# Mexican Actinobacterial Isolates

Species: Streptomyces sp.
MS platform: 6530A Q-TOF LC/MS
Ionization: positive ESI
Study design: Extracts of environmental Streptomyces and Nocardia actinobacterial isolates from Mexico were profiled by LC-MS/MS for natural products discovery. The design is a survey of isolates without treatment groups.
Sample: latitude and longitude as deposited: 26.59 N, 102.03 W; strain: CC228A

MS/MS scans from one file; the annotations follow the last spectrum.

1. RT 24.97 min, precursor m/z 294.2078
57.070 / 16 (C4H9+)
109.109 / 3
125.058 / 4
137.057 / 28
160.087 / 2
161.089 / 2
165.050 / 11
175.112 / 9 (C12H15O+)
193.119 / 14
206.117 / 2
221.117 / 100 (C13H17O3+)
259.202 / 2
2. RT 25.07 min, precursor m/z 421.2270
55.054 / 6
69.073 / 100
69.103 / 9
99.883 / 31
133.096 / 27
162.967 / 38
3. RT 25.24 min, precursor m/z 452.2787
57.069 / 31 (C4H9+)
69.070 / 63 (C5H9+)
81.073 / 5
83.083 / 33
95.085 / 23 (C7H11+)
107.088 / 15
109.099 / 15
111.116 / 63 (C8H15+)
123.115 / 20 (C9H15+)
135.120 / 59
135.173 / 7
137.131 / 50 (C10H17+)
139.102 / 17
149.137 / 19
153.123 / 10
198.047 / 4
217.204 / 9
237.220 / 22 (C16H29O+)
271.169 / 9
310.099 / 9
311.259 / 100 (C19H35O3+)
398.410 / 6
4. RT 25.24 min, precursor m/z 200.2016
55.052 / 2
57.032 / 6 (C3H5O+)
72.043 / 9 (C3H6NO+)
74.059 / 6 (C3H8NO+)
83.084 / 6
88.075 / 12 (C4H10NO+)
98.102 / 8
102.088 / 1
114.092 / 17 (C6H12NO+)
116.101 / 2
116.123 / 1
142.083 / 1
162.909 / 4
200.200 / 100 (C12H26NO+ (precursor))
5. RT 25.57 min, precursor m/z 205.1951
57.071 / 15 (C4H9+)
67.053 / 18 (C5H7+)
69.068 / 53 (C5H9+)
71.085 / 7 (C5H11+)
81.071 / 34 (C6H9+)
83.091 / 29
93.063 / 28
95.087 / 100 (C7H11+)
109.063 / 7
109.100 / 37 (C8H13+)
110.146 / 4
111.109 / 10
121.101 / 72 (C9H13+)
122.109 / 3
123.122 / 7
135.118 / 9 (C10H15+)
163.146 / 3
171.128 / 3
6. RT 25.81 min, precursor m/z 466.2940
55.056 / 33 (C4H7+)
57.032 / 4 (C3H5O+)
57.070 / 11 (C4H9+)
62.059 / 16 (C2H8NO+)
67.053 / 22 (C5H7+)
69.069 / 43 (C5H9+)
81.070 / 28 (C6H9+)
83.084 / 39 (C6H11+)
93.054 / 14 (C3H9O3+)
95.083 / 12
109.097 / 4
113.090 / 6
121.104 / 4
124.016 / 10 (C2H7NO3P+)
135.113 / 9
149.127 / 4
177.166 / 14
202.897 / 5
294.272 / 11
325.277 / 100 (C20H37O3+)
325.762 / 3
325.791 / 2
326.272 / 6 (C19H36NO3+)
326.345 / 2
326.806 / 3
326.869 / 2
7. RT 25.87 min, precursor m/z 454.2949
55.051 / 16
57.034 / 18 (C3H5O+)
57.070 / 58 (C4H9+)
62.058 / 10
67.053 / 4 (C5H7+)
69.066 / 13
71.049 / 9 (C4H7O+)
71.085 / 53 (C5H11+)
81.070 / 35 (C6H9+)
83.094 / 3
85.100 / 38 (C6H13+)
97.098 / 12
103.072 / 7
109.098 / 26
113.131 / 5
125.131 / 4
156.095 / 7
186.222 / 4 (C12H28N+)
257.250 / 31 (C16H33O2+)
282.280 / 13 (C18H36NO+)
313.271 / 100 (C19H37O3+)
315.772 / 2
316.138 / 2
8. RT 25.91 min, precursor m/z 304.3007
56.047 / 3
58.066 / 12 (C3H8N+)
65.036 / 6
91.054 / 100 (C7H7+)
92.074 / 2
97.101 / 5 (C7H13+)
144.096 / 2
212.083 / 5
212.239 / 67 (C14H30N+)
304.300 / 52 (C21H38N+ (precursor))
9. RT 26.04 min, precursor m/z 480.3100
57.029 / 10
81.070 / 37 (C6H9+)
83.085 / 22 (C6H11+)
95.079 / 13
98.104 / 4
98.985 / 7 (H4O4P+)
99.078 / 12
100.045 / 3
110.081 / 2
123.114 / 20
126.912 / 6
155.001 / 14
198.217 / 20
202.128 / 13
308.291 / 31 (C20H38NO+)
315.026 / 12
339.286 / 100 (C21H39O3+)
339.931 / 5
10. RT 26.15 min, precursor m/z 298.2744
55.053 / 33 (C4H7+)
67.053 / 14 (C5H7+)
69.069 / 23 (C5H9+)
73.041 / 8
81.071 / 10 (C6H9+)
83.088 / 5
95.083 / 29
97.100 / 100 (C7H13+)
99.038 / 28
114.091 / 6 (C6H12NO+)
121.100 / 71 (C9H13+)
123.107 / 16
125.096 / 12 (C8H13O+)
125.127 / 37
137.129 / 5
147.115 / 41
149.134 / 7 (C11H17+)
152.090 / 7
161.130 / 3
166.837 / 4
179.141 / 38
245.228 / 17 (C18H29+)
11. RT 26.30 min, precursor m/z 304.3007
58.065 / 53 (C3H8N+)
69.069 / 8 (C5H9+)
91.055 / 100 (C7H7+)
212.235 / 63
256.257 / 3
304.300 / 70 (C21H38N+ (precursor))
12. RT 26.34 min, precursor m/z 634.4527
57.070 / 18 (C4H9+)
71.086 / 49 (C5H11+)
83.048 / 21 (C5H7O+)
85.101 / 18 (C6H13+)
87.044 / 38 (C4H7O2+)
87.123 / 8
89.059 / 100 (C4H9O2+)
97.068 / 6
109.058 / 4
120.102 / 8
121.067 / 14
131.063 / 8
133.087 / 27 (C6H13O3+)
135.086 / 4
162.100 / 8
165.092 / 3
175.120 / 7
205.159 / 4
247.207 / 13 (C17H27O+)
248.218 / 7
248.310 / 3
291.232 / 18 (C19H31O2+)
13. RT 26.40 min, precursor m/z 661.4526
57.071 / 33 (C4H9+)
71.083 / 28
85.102 / 69 (C6H13+)
85.870 / 8
89.058 / 100 (C4H9O2+)
95.052 / 2
103.055 / 13 (C8H7+)
119.085 / 21 (C9H11+)
135.075 / 16
147.080 / 7 (C10H11O+)
149.093 / 5
159.120 / 6
177.130 / 5
259.167 / 8 (C17H23O2+)
291.218 / 5 (C15H31O5+)
403.168 / 6
543.374 / 3
14. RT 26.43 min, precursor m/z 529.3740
55.057 / 8
57.072 / 7
71.085 / 100 (C5H11+)
77.038 / 11 (C6H5+)
83.044 / 7
85.100 / 32 (C6H13+)
89.057 / 35
91.053 / 20 (C7H7+)
93.067 / 13
95.083 / 40
109.058 / 5
109.106 / 4
119.042 / 21
121.064 / 39 (C8H9O+)
121.969 / 3
122.155 / 5
123.077 / 5
133.078 / 5
135.132 / 4
147.079 / 57 (C10H11O+)
149.089 / 4
165.093 / 20 (C10H13O2+)
175.113 / 11 (C12H15O+)
221.100 / 6 (C9H17O6+)
247.204 / 62 (C17H27O+)
291.238 / 10
318.856 / 4
15. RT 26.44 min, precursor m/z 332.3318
58.066 / 86 (C3H8N+)
83.084 / 27 (C6H11+)
91.053 / 100 (C7H7+)
119.081 / 4
239.027 / 3
240.269 / 52 (C16H34N+)
332.335 / 88 (C23H42N+ (precursor))
16. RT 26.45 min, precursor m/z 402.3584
57.029 / 3
57.070 / 14 (C4H9+)
69.067 / 5
135.110 / 8
184.073 / 13
283.263 / 100 (C18H35O2+)
283.912 / 2
285.065 / 3
286.246 / 6
17. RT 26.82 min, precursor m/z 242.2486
69.067 / 5
71.083 / 7
83.079 / 2
88.074 / 38 (C4H10NO+)
95.086 / 14 (C7H11+)
102.090 / 7 (C5H12NO+)
109.098 / 3
116.108 / 7 (C6H14NO+)
116.145 / 1
126.095 / 11
242.248 / 100 (C15H32NO+ (precursor))
18. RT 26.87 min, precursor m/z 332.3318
58.065 / 25 (C3H8N+)
91.053 / 100 (C7H7+)
226.255 / 14 (C15H32N+)
240.268 / 68 (C16H34N+)
241.074 / 4
332.333 / 76 (C23H42N+ (precursor))
19. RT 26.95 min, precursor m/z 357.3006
55.052 / 42
57.068 / 45
67.053 / 39 (C5H7+)
69.070 / 30 (C5H9+)
83.048 / 9 (C5H7O+)
83.084 / 81 (C6H11+)
86.092 / 13
95.088 / 42
97.100 / 58 (C7H13+)
113.059 / 100 (C6H9O2+)
121.097 / 31
135.115 / 35 (C10H15+)
137.128 / 32
151.142 / 6
20. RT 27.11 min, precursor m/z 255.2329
57.069 / 69 (C4H9+)
69.072 / 23
71.087 / 95 (C5H11+)
81.069 / 100 (C6H9+)
83.088 / 15
85.099 / 18
97.062 / 52
107.020 / 11
111.077 / 18
137.120 / 17
149.135 / 32
181.165 / 22
214.251 / 11
247.926 / 10
21. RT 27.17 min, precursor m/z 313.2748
57.033 / 46 (C3H5O+)
57.072 / 100 (C4H9+)
67.049 / 17
85.101 / 10 (C6H13+)
95.083 / 15
97.101 / 63 (C7H13+)
111.120 / 37
123.115 / 37
149.051 / 19
22. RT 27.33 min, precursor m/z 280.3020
55.054 / 16 (C4H7+)
57.069 / 11 (C4H9+)
60.042 / 8
67.054 / 18 (C5H7+)
69.070 / 64 (C5H9+)
71.085 / 10 (C5H11+)
79.055 / 28 (C6H7+)
81.070 / 62 (C6H9+)
83.086 / 33 (C6H11+)
86.059 / 15
91.056 / 13
93.070 / 18 (C7H9+)
95.085 / 100 (C7H11+)
97.065 / 12
97.100 / 13 (C7H13+)
100.074 / 22
105.067 / 20
107.084 / 38 (C8H11+)
109.101 / 32 (C8H13+)
111.116 / 14 (C8H15+)
114.090 / 9
121.098 / 17
123.116 / 35 (C9H15+)
128.105 / 9
139.112 / 11
163.147 / 18
175.147 / 14
263.236 / 11

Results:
1 (294.2078): Composition C17H28NO3+; not identified further. Estimated probability 1.00.
2 (421.2270): Unassigned.
3 (452.2787): [M+H]+ of LPE 16:1, C21H42NO7P (rule-based lipid annotation).
4 (200.2016): Likely formula C12H25NO ([M+H]+, ion C12H26NO+).
Ranked candidates for C12H25NO [M+H]+: Dodecanamide, CCCCCCCCCCCC(N)=O: 38%; N-decylacetamide, CCCCCCCCCCNC(C)=O: 22%; none of these: 40%
5 (205.1951): Composition C15H25+; not identified further.
6 (466.2940): Fragments are those of a lysophosphatidylethanolamine. Mass fits LPE 17:1, C22H44NO7P, as [M+H]+. The chain is known only by its carbons and double bonds.
7 (454.2949): LPE 16:0, C21H44NO7P, [M+H]+; lysophosphatidylethanolamine by its class-specific fragments.
8 (304.3007): Benzododecinium, CCCCCCCCCCCC[N+](C)(C)Cc1ccccc1 or a close isomer (C21H38N, [M]+). Class: Benzene and substituted derivatives.
Ranked candidates for C21H38N [M]+: Benzododecinium, CCCCCCCCCCCC[N+](C)(C)Cc1ccccc1: 96%; none of these: 4%
9 (480.3100): Lipid: LPE 18:1 (C23H46NO7P, [M+H]+).
10 (298.2744): Composition C18H36NO2+; not identified further. Estimated probability 0.91.
11 (304.3007): Benzododecinium, CCCCCCCCCCCC[N+](C)(C)Cc1ccccc1 or a close isomer (C21H38N, [M]+). Class: Benzene and substituted derivatives. Estimated probability 0.97.
Ranked candidates for C21H38N [M]+: Benzododecinium, CCCCCCCCCCCC[N+](C)(C)Cc1ccccc1: 97%; none of these: 3%
12 (634.4527): Composition C33H64NO10+; not identified further.
13 (661.4526): Composition C35H65O11+; not identified further. Another ion of the same compound would help confirm this.
14 (529.3740): Composition C29H53O8+; not identified further. Another ion of the same compound would help confirm this. Estimated probability 0.97.
15 (332.3318): Benzyl-dimethyl-tetradecylammonium, CCCCCCCCCCCCCC[N+](C)(C)Cc1ccccc1 or a close isomer (C23H42N, [M]+). Class: Benzene and substituted derivatives. Estimated probability 0.94.
Ranked candidates for C23H42N [M]+: Benzyl-dimethyl-tetradecylammonium, CCCCCCCCCCCCCC[N+](C)(C)Cc1ccccc1: 47%; none of these: 53%
16 (402.3584): Composition C23H48NO4+; not identified further.
Ranked candidates for C23H48NO4 [M]+: 2-hexadecanoyloxyethyl-bis(2-hydroxyethyl)-methylazanium, CCCCCCCCCCCCCCCC(=O)OCC[N+](C)(CCO)CCO: 20%; none of these: 80%
17 (242.2486): Likely formula C15H31NO ([M+H]+, ion C15H32NO+). Class: Fatty Acyls.
Ranked candidates for C15H31NO [M+H]+: N,N-dimethyltridecanamide, CCCCCCCCCCCCC(=O)N(C)C: 6%; Pentadecanamide, CCCCCCCCCCCCCCC(N)=O: 5%; none of these: 89%
18 (332.3318): Benzyl-dimethyl-tetradecylammonium, CCCCCCCCCCCCCC[N+](C)(C)Cc1ccccc1 or a close isomer (C23H42N, [M]+). Class: Benzene and substituted derivatives. Estimated probability 0.95.
Ranked candidates for C23H42N [M]+: Benzyl-dimethyl-tetradecylammonium, CCCCCCCCCCCCCC[N+](C)(C)Cc1ccccc1: 48%; none of these: 52%
19 (357.3006): Likely formula C21H40O4 ([M+H]+, ion C21H41O4+). Class: Fatty Acyls. Estimated probability 0.92.
20 (255.2329): Likely formula C16H30O2 ([M+H]+, ion C16H31O2+). Estimated probability 0.92.
21 (313.2748): Composition C19H37O3+; not identified further.
22 (280.3020): Composition C19H38N+; not identified further. Estimated probability 1.00.
